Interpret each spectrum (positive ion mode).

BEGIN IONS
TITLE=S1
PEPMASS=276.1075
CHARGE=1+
74.0603 3
84.0445 6 C4H6NO+
86.0601 4
86.0965 8 C5H12N+
96.0444 5 C5H6NO+
98.0600 9 C5H8NO+
99.0440 4
116.0706 7 C5H10NO2+
118.0499 6 C4H8NO3+
126.0549 19 C6H8NO2+
128.0708 4
138.0550 100 C7H8NO2+
144.0655 22 C6H10NO3+
146.0812 3
168.0656 18 C8H10NO3+
173.1285 15
186.0762 12 C8H12NO4+ (loss of C3H6O3)
233.1645 4
END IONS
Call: The ion is C11H18NO7+. Class: Organooxygen compounds. Estimated probability 1.00. Observed at 0.5 min.

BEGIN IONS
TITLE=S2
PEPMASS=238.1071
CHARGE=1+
91.0541 5 C7H7+
105.0699 3 C8H9+
119.0730 4
120.0808 12 C8H10N+
132.0807 6 C9H10N+
136.0761 6
144.0807 14 C10H10N+ (loss of C2H6O4)
146.0600 6
156.0809 9 C11H10N+ (loss of CH6O4)
162.0913 8
174.0550 5
174.0912 13 C11H12NO+ (loss of CH2O2 + H2O)
192.0651 4 C10H10NO3+ (loss of C2H6O)
192.1017 100 C11H14NO2+ (loss of CH2O2)
193.1060 5
208.0969 4
220.0959 7 C12H14NO3+ (loss of H2O)
238.1067 15 C12H16NO4+ precursor
END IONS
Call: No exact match. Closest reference: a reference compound, O=C(O)C(Cc1ccccc1)NCC(O)CO ([M+H]+ 240.1230), shifted by -2.0157 (-H2). That gives C12H15NO4 ([M+H]+). The formula is firmer than the structure. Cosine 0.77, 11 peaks. Observed at 0.5 min.

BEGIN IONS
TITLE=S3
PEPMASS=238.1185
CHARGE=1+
60.0812 4 C3H10N+
81.0448 28 C4H5N2+
84.0809 100 C5H10N+
102.0913 5 C5H12NO+
105.0699 5 C8H9+
109.0396 9 C5H5N2O+
120.0808 5 C8H10N+
127.0502 24 C5H7N2O2+
130.0863 11 C6H12NO2+
144.0808 4 C10H10N+ (loss of CH6N2O3)
174.0912 4
177.1023 6 C10H13N2O+ (loss of CH3NO2)
179.0702 6 C10H11O3+ (loss of CH5N3)
192.0995 16
192.1131 62 C10H14N3O+ (loss of CH2O2)
193.0972 9 C10H13N2O2+ (loss of CH3NO)
220.1091 19 C11H14N3O2+ (loss of H2O)
238.1179 30 C11H16N3O3+ precursor
END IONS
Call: Ion C11H16N3O3+, likely [M+H]+ of C11H15N3O3; structure open. Class: Carboxylic acids and derivatives. Estimated probability 0.92. Observed at 0.5 min.

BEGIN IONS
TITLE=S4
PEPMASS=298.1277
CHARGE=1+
87.0442 13 C4H7O2+
91.0542 16 C7H7+
98.0601 10 C5H8NO+
116.0706 18 C5H10NO2+
120.0808 46 C8H10N+
130.0652 10 C9H8N+
131.0576 14
132.0808 19 C9H10N+
137.0458 24
156.0809 12 C11H10N+
196.0967 17 C10H14NO3+
198.0913 16 C13H12NO+
216.1018 17 C13H14NO2+ (loss of CH6O4)
234.1125 96 C13H16NO3+ (loss of CH2O2 + H2O)
252.1224 13 C13H18NO4+ (loss of CH2O2)
262.1072 92 C14H16NO4+ (loss of 2 H2O)
276.0750 25
280.1175 100 C14H18NO5+ (loss of H2O)
END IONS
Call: Ion C14H20NO6+, likely [M+H]+ of C14H19NO6; structure open. Class: Carboxylic acids and derivatives. Estimated probability 0.95. Observed at 0.6 min.
Structure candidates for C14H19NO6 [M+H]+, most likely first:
- O=C(O)C(Cc1ccccc1)NCC1(O)OCC(O)C1O 24%
- O=C(O)C(Cc1ccccc1)NCC(=O)C(O)C(O)CO 19%
- none of these 57%

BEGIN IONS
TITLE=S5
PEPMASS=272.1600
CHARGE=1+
70.0654 24 C4H8N+
72.0810 33 C4H10N+
84.0445 10 C4H6NO+
84.0809 3
86.0601 4
86.0965 3
98.0601 3
114.0550 6 C5H8NO2+
116.0706 100 C5H10NO2+
127.0867 6 C6H11N2O+
128.0706 8 C6H10NO2+
128.1072 5 C7H14NO+
130.0501 5 C5H8NO3+
142.0863 3
157.0971 4 C7H13N2O2+
173.0922 87 C7H13N2O3+ (loss of C5H9NO)
227.1379 4
END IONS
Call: Ion C12H22N3O4+, likely [M+H]+ of C12H21N3O4; structure open. Estimated probability 0.96. Observed at 0.6 min.
Structure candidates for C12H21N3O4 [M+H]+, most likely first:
- Val-Gly-Pro, CC(C)C(N)C(=O)NCC(=O)N1CCCC1C(=O)O 18%
- Gly-Val-Pro, CC(C)C(NC(=O)CN)C(=O)N1CCCC1C(=O)O 7%
- none of these 75%

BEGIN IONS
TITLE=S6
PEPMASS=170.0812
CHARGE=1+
56.0499 2 C3H6N+
70.0654 36 C4H8N+
79.0544 3 C6H7+ (loss of C2H5NO3)
81.0701 2 C6H9+ (loss of C2H3NO3)
84.0445 2
94.0651 3 C6H8N+ (loss of C2H4O3)
95.0491 5 C6H7O+ (loss of C2H5NO2)
96.0808 15 C6H10N+ (loss of C2H2O3)
98.0599 2
106.0652 4 C7H8N+ (loss of CH2O2 + H2O)
109.0648 3 C7H9O+ (loss of CH3NO2)
114.0914 10 C6H12NO+ (loss of C2O2)
124.0758 50 C7H10NO+ (loss of CH2O2)
125.0597 2 C7H9O2+ (loss of CH3NO)
125.0781 2
142.0863 26 C7H12NO2+ (loss of CO)
152.0707 4 C8H10NO2+ (loss of H2O)
170.0813 100 C8H12NO3+ precursor
END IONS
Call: The ion is C8H12NO3+. Estimated probability 1.00. Observed at 0.6 min.
Structure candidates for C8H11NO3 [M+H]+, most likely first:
- CC1OC(=O)C2CCCN2C1=O 13%
- none of these 87%

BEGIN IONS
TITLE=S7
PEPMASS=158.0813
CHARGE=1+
55.9348 9
69.0702 3
70.0654 21 C4H8N+ (loss of C3H4O3)
97.0076 8
98.0601 5 C5H8NO+ (loss of C2H4O2)
106.9919 8
112.0757 19 C6H10NO+ (loss of CH2O2)
113.0596 4
116.0706 8 C5H10NO2+ (loss of C2H2O)
125.0025 21
128.9507 8
135.9454 4
140.0706 100 C7H10NO2+ (loss of H2O)
141.0741 4
146.9613 6
158.0812 8 C7H12NO3+ precursor
END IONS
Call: Ion C7H12NO3+, likely [M+H]+ of C7H11NO3; structure open. Estimated probability 0.95. Observed at 0.6 min.
Structure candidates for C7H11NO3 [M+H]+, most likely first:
- N-acetylproline, CC(=O)N1CCCC1C(=O)O 44%
- none of these 56%

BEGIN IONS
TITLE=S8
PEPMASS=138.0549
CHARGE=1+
55.9349 2
56.9653 5
65.0390 2 C5H5+ (loss of C2H3NO2)
67.0546 3 C5H7+ (loss of C2HNO2)
79.0545 3 C6H7+ (loss of CHNO2)
81.0700 4
91.0542 2
93.0574 2 C6H7N+•
93.0700 2
94.0652 21 C6H8N+ (loss of CO2)
95.0492 9 C6H7O+ (loss of HNCO)
97.0648 2
109.0647 4
110.0602 3 C6H8NO+ (loss of CO)
110.0964 4
120.0445 6 C7H6NO+ (loss of H2O)
128.9508 2
138.0551 100 C7H8NO2+ precursor
END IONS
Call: The ion is C7H8NO2+. Estimated probability 1.00. Observed at 0.7 min.

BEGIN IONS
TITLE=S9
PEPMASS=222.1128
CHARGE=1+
55.0547 4
67.0546 4 C5H7+
73.0287 6 C3H5O2+
101.0597 8 C5H9O2+
111.0439 7 C6H7O2+
113.0596 4 C6H9O2+
119.0730 6
120.0808 22 C8H10N+
129.0547 5 C6H9O3+ (loss of C6H7N)
130.0656 6 C9H8N+ (loss of C3H8O3)
154.0865 12 C8H12NO2+ (loss of C4H4O)
158.0966 20 C11H12N+ (loss of CH2O2 + H2O)
159.1210 6
176.0716 9 C10H10NO2+ (loss of C2H6O)
176.1070 100 C11H14NO+ (loss of CH2O2)
204.1132 5
205.0975 22
222.1119 9 C12H16NO3+ precursor
END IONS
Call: Ion C12H16NO3+, likely [M+H]+ of C12H15NO3; structure open. Estimated probability 0.97. Observed at 0.7 min.
Structure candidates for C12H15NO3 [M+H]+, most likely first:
- 2-(2-oxopropylamino)-3-phenylpropanoic acid, CC(=O)CNC(Cc1ccccc1)C(=O)O 9%
- 3-phenyl-2-(propanoylamino)propanoic acid, CCC(=O)NC(Cc1ccccc1)C(=O)O 7%
- 2-(1-oxopropan-2-ylamino)-3-phenylpropanoic acid, CC(C=O)NC(Cc1ccccc1)C(=O)O 4%
- none of these 80%

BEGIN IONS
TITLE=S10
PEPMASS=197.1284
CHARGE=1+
95.0494 3
95.0603 3 C5H7N2+
109.0652 3
137.0600 4 C8H9O2+ (loss of C2H8N2)
137.1073 3
151.0753 4 C9H11O2+ (loss of CH6N2)
151.1230 16 C9H15N2+ (loss of CH2O2)
152.0702 2
179.0678 3
179.1179 73 C10H15N2O+ (loss of H2O)
180.1213 4
197.1285 100 C10H17N2O2+ precursor
END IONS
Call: Ion C10H17N2O2+, likely [M+H]+ of C10H16N2O2; structure open. Estimated probability 0.94. Observed at 0.7 min.
Structure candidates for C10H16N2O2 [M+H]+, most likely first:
- 7-(1H-imidazol-5-yl)heptanoic acid, O=C(O)CCCCCCc1cnc[nH]1 31%
- 7-(1H-imidazol-2-yl)heptanoic acid, O=C(O)CCCCCCc1ncc[nH]1 4%
- none of these 65%

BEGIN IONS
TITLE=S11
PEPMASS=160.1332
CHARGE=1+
55.0547 13 C4H7+
60.0448 4 C2H6NO+
72.9373 7
79.0544 11 C6H7+ (loss of C2H11NO2)
81.0700 6 C6H9+ (loss of C2H9NO2)
83.0856 12 C6H11+ (loss of C2H7NO2)
90.9477 6
97.1012 21 C7H13+ (loss of CH5NO2)
100.0756 5 C5H10NO+ (loss of C3H8O)
107.0855 13 C8H11+ (loss of 2 H2O + NH3)
113.9637 40
124.1122 8 C8H14N+ (loss of 2 H2O)
125.0962 9 C8H13O+ (loss of H2O + NH3)
131.9742 18
137.9867 4
142.1227 100 C8H16NO+ (loss of H2O)
143.1261 6
160.1332 36 C8H18NO2+ precursor
END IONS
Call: The ion is C8H18NO2+. Class: Fatty Acyls. Estimated probability 1.00. Observed at 0.7 min.

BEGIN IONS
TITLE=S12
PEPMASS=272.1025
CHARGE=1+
91.0542 20 C7H7+
108.0556 75 C5H6N3+
110.0712 6 C5H8N3+
116.0705 8
128.0705 4 C6H10NO2+
154.0611 100 C6H8N3O2+
254.0925 6 C14H12N3O2+ (loss of H2O)
272.1003 5 C14H14N3O3+ precursor
END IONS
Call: Ion C14H14N3O3+, likely [M+H]+ of C14H13N3O3; structure open. Class: Carboxylic acids and derivatives. Estimated probability 0.99. Observed at 0.7 min.
Structure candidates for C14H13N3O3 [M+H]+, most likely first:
- O=C(Cc1ccccc1)NC(=Cc1cnc[nH]1)C(=O)O (in silico) 18%
- none of these 82%

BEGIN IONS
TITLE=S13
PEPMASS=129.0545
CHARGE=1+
55.0547 100 C4H7+ (loss of C2H2O3)
56.9652 4
59.0496 21 C3H7O+ (loss of C3H2O2)
69.0337 4
70.0654 4
83.0493 48 C5H7O+ (loss of CH2O2)
84.0445 4
88.9525 4
97.0076 9
101.0597 35 C5H9O2+ (loss of CO)
111.0440 11 C6H7O2+ (loss of H2O)
129.0546 8 C6H9O3+ precursor
END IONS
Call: The ion is C6H9O3+. Class: Lactones. Estimated probability 1.00. Observed at 0.8 min.

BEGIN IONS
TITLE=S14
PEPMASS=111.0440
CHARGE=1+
55.0183 9 C3H3O+ (loss of C3H4O)
55.0547 100 C4H7+ (loss of C2O2)
56.9652 20
67.0545 4 C5H7+ (loss of CO2)
69.0338 4 C4H5O+ (loss of C2H2O)
70.0129 4
77.9989 7
79.0180 29 C5H3O+ (loss of CH4O)
83.0493 85 C5H7O+ (loss of CO)
87.0041 78
88.0043 14
88.0232 16
96.0093 9
97.0095 9
111.0441 14 C6H7O2+ precursor
END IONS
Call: The ion is C6H7O2+. Estimated probability 0.98. Observed at 0.8 min.
Structure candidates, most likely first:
- 4-hydroxy-3-methoxycyclopent-2-en-1-one, COC1=CC(=O)CC1O as [M+H-H2O]+ 20%
- Hydroquinone, Oc1ccc(O)cc1 as [M+H]+ 7%
- none of these 73%

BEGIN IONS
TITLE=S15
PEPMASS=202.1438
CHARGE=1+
72.0811 10 C4H10N+
81.0701 9 C6H9+
86.0602 45 C4H8NO+
86.0966 7 C5H12N+
87.0442 35 C4H7O2+
98.0602 8 C5H8NO+
99.0441 19 C5H7O2+
111.0441 9 C6H7O2+ (loss of C4H13NO)
116.1070 13 C6H14NO+ (loss of C4H6O2)
125.0598 8 C7H9O2+ (loss of C3H11NO)
132.1021 13 C6H14NO2+ (loss of C4H6O)
140.1070 9 C8H14NO+ (loss of C2H6O2)
156.0654 7
158.1177 17 C8H16NO2+ (loss of C2H4O)
183.1017 8
184.1334 100 C10H18NO2+ (loss of H2O)
185.0123 7
202.1440 26 C10H20NO3+ precursor
END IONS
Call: Ion C10H20NO3+, likely [M+H]+ of C10H19NO3; structure open. Estimated probability 0.83. Observed at 0.8 min.

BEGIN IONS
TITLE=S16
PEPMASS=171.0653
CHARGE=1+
55.0183 7 C3H3O+
72.0447 9
79.0545 7 C6H7+ (loss of C2H4O4)
83.0493 7 C5H7O+ (loss of C3H4O3)
88.9527 4
89.0710 12
97.0649 100 C6H9O+ (loss of C2H2O3)
111.0441 66 C6H7O2+ (loss of C2H4O2)
124.0758 7
125.0598 100 C7H9O2+ (loss of CH2O2)
125.9611 4
126.0632 5
130.9665 9
143.0705 10 C7H11O3+ (loss of CO)
148.9773 19
152.0706 10
153.0548 22 C8H9O3+ (loss of H2O)
153.0911 3
END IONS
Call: The ion is C8H11O4+. Estimated probability 1.00. Observed at 0.8 min.

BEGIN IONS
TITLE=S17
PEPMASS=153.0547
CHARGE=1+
55.0184 17 C3H3O+ (loss of C5H6O2)
56.9652 5
67.0545 6 C5H7+ (loss of C3H2O3)
69.0339 5 C4H5O+ (loss of C4H4O2)
79.0544 12 C6H7+ (loss of C2H2O3)
81.0337 8 C5H5O+ (loss of C3H4O2)
83.0494 20 C5H7O+ (loss of C3H2O2)
93.0700 7
95.0493 8 C6H7O+ (loss of C2H2O2)
97.0649 83 C6H9O+ (loss of C2O2)
107.0493 5 C7H7O+ (loss of CH2O2)
107.0857 5
111.0442 72 C6H7O2+ (loss of C2H2O)
111.0805 5
124.0758 14
125.0599 100 C7H9O2+ (loss of CO)
143.0704 27
153.0548 19 C8H9O3+ precursor
END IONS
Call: The ion is C8H9O3+. Estimated probability 1.00. Co-elutes with S16, which gives this ion as a fragment: possibly formed in the source. Observed at 0.8 min.

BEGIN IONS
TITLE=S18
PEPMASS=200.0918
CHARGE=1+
128.9509 9
135.9455 4
136.0758 35 C8H10NO+ (loss of CH2O2 + H2O)
138.0915 5 C8H12NO+ (loss of CH2O3)
146.9613 6
154.0863 14 C8H12NO2+ (loss of CH2O2)
158.9615 3
164.0706 11 C9H10NO2+ (loss of 2 H2O)
182.0813 100 C9H12NO3+ (loss of H2O)
183.0845 5
200.0920 4 C9H14NO4+ precursor
END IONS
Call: Ion C9H14NO4+, likely [M+H]+ of C9H13NO4; structure open. Estimated probability 0.84. Observed at 0.9 min.

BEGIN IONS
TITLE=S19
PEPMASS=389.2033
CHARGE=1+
83.0605 25 C4H7N2+
84.0446 99 C4H6NO+
86.0966 96 C5H12N+
102.0551 31 C4H8NO2+
129.0659 76 C5H9N2O2+
132.1021 100 C6H14NO2+
167.0808 14 C8H11N2O2+
195.0767 24 C9H11N2O3+
197.1283 20 C10H17N2O2+
212.1032 65 C9H14N3O3+
213.0876 18 C9H13N2O4+
223.0720 11
230.1146 10
240.0980 76 C10H14N3O4+
241.0817 22 C10H13N2O5+
243.1343 24 C11H19N2O4+
258.1088 25 C10H16N3O5+
371.1935 46 C16H27N4O6+ (loss of H2O)
END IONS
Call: Ion C16H29N4O7+, likely [M+H]+ of C16H28N4O7; structure open. Estimated probability 0.99. Observed at 1.0 min.

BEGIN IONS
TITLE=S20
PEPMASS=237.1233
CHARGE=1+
120.0809 79 C8H10N+
121.0840 4
132.0809 11 C9H10N+
166.0864 100 C9H12NO2+ (loss of C3H5NO)
167.0901 5
178.0865 4 C10H12NO2+ (loss of C2H5NO)
191.1185 5 C11H15N2O+ (loss of CH2O2)
203.0915 8
213.9223 3
237.1234 5 C12H17N2O3+ precursor
END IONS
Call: Ion C12H17N2O3+, likely [M+H]+ of C12H16N2O3; structure open. Class: Carboxylic acids and derivatives. Estimated probability 0.97. Observed at 1.0 min.
Structure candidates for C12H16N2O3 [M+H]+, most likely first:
- Ala-phe, CC(N)C(=O)NC(Cc1ccccc1)C(=O)O 30%
- none of these 70%

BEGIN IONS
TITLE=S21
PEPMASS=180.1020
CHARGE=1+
70.0653 3
73.0285 10 C3H5O2+
79.0545 3
87.0442 50 C4H7O2+ (loss of C6H7N)
91.0541 5 C7H7+ (loss of C3H7NO2)
93.0700 5 C7H9+ (loss of C3H5NO2)
94.0652 73 C6H8N+ (loss of C4H6O2)
111.9683 23
121.0651 10 C8H9O+ (loss of C2H5NO)
129.9792 8
134.0965 7 C9H12N+ (loss of CH2O2)
135.0809 8 C9H11O+ (loss of CH3NO)
150.0913 9 C9H12NO+ (loss of CH2O)
157.9747 4
162.0556 5
163.0752 4 C10H11O2+ (loss of NH3)
174.9853 8
180.1020 100 C10H14NO2+ precursor
END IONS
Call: The ion is C10H14NO2+. Estimated probability 1.00. Observed at 1.1 min.

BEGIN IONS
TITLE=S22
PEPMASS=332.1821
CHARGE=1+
70.0658 10 C4H8N+
72.0811 100 C4H10N+
84.0444 14 C4H6NO+
86.0965 100 C5H12N+
102.0549 38 C4H8NO2+
129.1022 15 C6H13N2O+
132.1020 73 C6H14NO2+
152.0709 9 C8H10NO2+
155.0816 40 C7H11N2O2+
173.0922 68 C7H13N2O3+
183.0760 14 C8H11N2O3+
188.1281 31 C9H18NO3+
197.0927 9 C9H13N2O3+
198.0767 13 C9H12NO4+
201.0870 36 C8H13N2O4+
214.1191 26 C9H16N3O3+
215.1035 16 C9H15N2O4+
232.1297 16 C9H18N3O4+
END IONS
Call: Ion C14H26N3O6+, likely [M+H]+ of C14H25N3O6; structure open. Estimated probability 0.96. Observed at 1.1 min.

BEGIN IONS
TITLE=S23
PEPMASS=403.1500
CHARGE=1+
70.0656 4 C4H8N+
72.0812 5 C4H10N+
86.0600 5 C4H8NO+
86.0965 6 C5H12N+
116.0710 7 C5H10NO2+
235.0759 16 C16H11O2+
237.0920 7 C16H13O2+
252.1022 18 C16H14NO2+
254.1177 26 C16H16NO2+
269.1282 77 C16H17N2O2+
270.1112 6 C16H16NO3+
270.1428 6
298.1078 16 C17H16NO4+
311.1385 27 C18H19N2O3+ (loss of C2H4O4)
315.1342 46 C17H19N2O4+ (loss of C3H4O3)
340.1186 5 C19H18NO5+ (loss of CH5NO2)
357.1453 100 C19H21N2O5+ (loss of CH2O2)
403.1534 30 C20H23N2O7+ precursor
END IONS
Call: Ion C20H23N2O7+, likely [M+H]+ of C20H22N2O7; structure open. Class: Carboxylic acids and derivatives. Estimated probability 0.91. Observed at 1.1 min.

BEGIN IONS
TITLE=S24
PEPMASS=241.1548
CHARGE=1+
70.0655 1 C4H8N+
86.0964 2 C5H12N+
89.0597 3
93.0700 1 C7H9+
107.0493 1 C7H7O+
123.0805 1 C8H11O+
127.0865 6 C6H11N2O+
135.0807 1 C9H11O+
159.0799 1 C11H11O+ (loss of CH10N2O2)
177.0910 1 C11H13O2+ (loss of CH8N2O)
181.0855 2 C10H13O3+ (loss of C2H8N2)
195.1230 3
195.1493 3 C11H19N2O+ (loss of CH2O2)
197.1288 1 C10H17N2O2+ (loss of C2H4O)
205.1346 7 C12H17N2O+ (loss of 2 H2O)
223.0925 4
223.1445 12 C12H19N2O2+ (loss of H2O)
241.1549 100 C12H21N2O3+ precursor
END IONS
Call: The ion is C12H21N2O3+. Estimated probability 0.93. Observed at 1.1 min.

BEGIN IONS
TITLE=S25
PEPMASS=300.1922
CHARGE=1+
70.0655 100 C4H8N+
72.0811 8 C4H10N+
86.0964 12 C5H12N+
87.0442 7 C4H7O2+
89.0600 12
116.0706 13 C5H10NO2+
126.0914 7 C7H12NO+
128.0706 6 C6H10NO2+
141.1024 41 C7H13N2O+
146.0814 8 C6H12NO3+
158.1177 67 C8H16NO2+
169.0974 36 C8H13N2O2+
195.1131 17 C10H15N2O2+
228.1234 22 C11H18NO4+ (loss of C3H8N2)
229.1548 82 C11H21N2O3+ (loss of C3H5NO)
242.1394 11 C12H20NO4+ (loss of C2H6N2)
283.1666 10 C14H23N2O4+ (loss of NH3)
300.1929 16 C14H26N3O4+ precursor
END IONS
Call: Ion C14H26N3O4+, likely [M+H]+ of C14H25N3O4; structure open. Estimated probability 0.93. Observed at 1.1 min.
Structure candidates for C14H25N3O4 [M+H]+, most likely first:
- Ala-Pro-Ile, CCC(C)C(NC(=O)C1CCCN1C(=O)C(C)N)C(=O)O 48%
- Ala-Pro-Leu, CC(C)CC(NC(=O)C1CCCN1C(=O)C(C)N)C(=O)O 12%
- none of these 40%

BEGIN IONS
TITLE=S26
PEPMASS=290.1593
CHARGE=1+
69.0702 25 C5H9+
84.0445 77 C4H6NO+
86.0605 12 C4H8NO+
97.0650 12 C6H9O+
102.0550 68 C4H8NO2+
115.0758 10 C6H11O2+
125.0600 12 C7H9O2+
130.0500 100 C5H8NO3+
130.0866 13 C6H12NO2+
132.0662 11 C5H10NO3+
142.0868 13 C7H12NO2+
143.0702 43 C7H11O3+
148.0605 28 C5H10NO4+
153.0914 11 C9H13O2+
161.0811 17 C7H13O4+
244.1183 33 C11H18NO5+ (loss of C2H6O)
272.1141 15
290.1585 18 C13H24NO6+ precursor
END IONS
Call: Ion C13H24NO6+, likely [M+H]+ of C13H23NO6; structure open. Estimated probability 0.96. Observed at 1.2 min.
Structure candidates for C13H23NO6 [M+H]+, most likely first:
- O=C(O)CCC(NC(=O)CCCCCCCO)C(=O)O (in silico) 14%
- 2-(3-hydroxyoctanoylamino)pentanedioic acid, CCCCCC(O)CC(=O)NC(CCC(=O)O)C(=O)O (in silico) 7%
- none of these 79%

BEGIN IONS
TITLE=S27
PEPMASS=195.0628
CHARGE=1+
58.0656 22
79.0544 3 C6H7+
89.0598 45 C4H9O2+
93.0698 5 C7H9+
105.0698 3
107.0494 8 C7H7O+ (loss of CH5NaO3)
107.0857 8
131.0858 3
133.0858 9
135.0441 67 C8H7O2+ (loss of H5NaO2)
135.0804 5
136.0478 8
149.0120 5
149.0597 5
149.0964 10
172.9772 3
177.0909 5
195.0627 100 C8H12NaO4+ precursor
END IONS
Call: The ion is C8H12NaO4+. This ion alone may not settle the call. Estimated probability 0.98. Observed at 1.2 min.

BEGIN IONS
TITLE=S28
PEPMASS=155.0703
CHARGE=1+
55.0183 12 C3H3O+
67.0546 17 C5H7+ (loss of C3H4O3)
72.9374 20
79.0544 13 C6H7+ (loss of C2H4O3)
81.0701 100 C6H9+ (loss of C2H2O3)
83.0493 26 C5H7O+ (loss of C3H4O2)
85.0285 12 C4H5O2+ (loss of C4H6O)
95.0492 15 C6H7O+ (loss of C2H4O2)
97.0648 14 C6H9O+ (loss of C2H2O2)
99.0441 14 C5H7O2+ (loss of C3H4O)
109.0649 58 C7H9O+ (loss of CH2O2)
111.0441 88 C6H7O2+ (loss of C2H4O)
113.9637 41
127.0754 19 C7H11O2+ (loss of CO)
129.0546 15 C6H9O3+ (loss of C2H2)
131.9743 21
137.0598 33 C8H9O2+ (loss of H2O)
155.0704 40 C8H11O3+ precursor
END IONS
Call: The ion is C8H11O3+. Estimated probability 1.00. Observed at 1.2 min.

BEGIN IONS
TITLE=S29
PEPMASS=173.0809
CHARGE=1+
67.0545 5 C5H7+
79.0544 5 C6H7+ (loss of C2H6O4)
81.0701 71 C6H9+ (loss of C2H4O4)
83.0494 6 C5H7O+ (loss of C3H6O3)
85.0286 4 C4H5O2+ (loss of C4H8O2)
85.0649 7 C5H9O+ (loss of C3H4O3)
93.0700 6 C7H9+ (loss of CH4O4)
109.0649 83 C7H9O+ (loss of CH2O2 + H2O)
111.0441 30 C6H7O2+ (loss of C2H6O2)
122.0194 7
127.0754 36 C7H11O2+ (loss of CH2O2)
137.0598 100 C8H9O2+ (loss of 2 H2O)
145.0859 5 C7H13O3+ (loss of CO)
149.9406 12
150.0145 12
154.0863 6
155.0704 19 C8H11O3+ (loss of H2O)
173.0810 11 C8H13O4+ precursor
END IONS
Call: The ion is C8H13O4+. Estimated probability 1.00. Observed at 1.2 min.

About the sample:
Source given for the study: environmental samples
Acquired on: Q Exactive
Preparation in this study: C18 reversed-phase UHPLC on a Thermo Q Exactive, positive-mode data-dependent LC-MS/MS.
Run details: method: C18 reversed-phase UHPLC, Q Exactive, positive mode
Dataset: EMP 500 Metabolomics
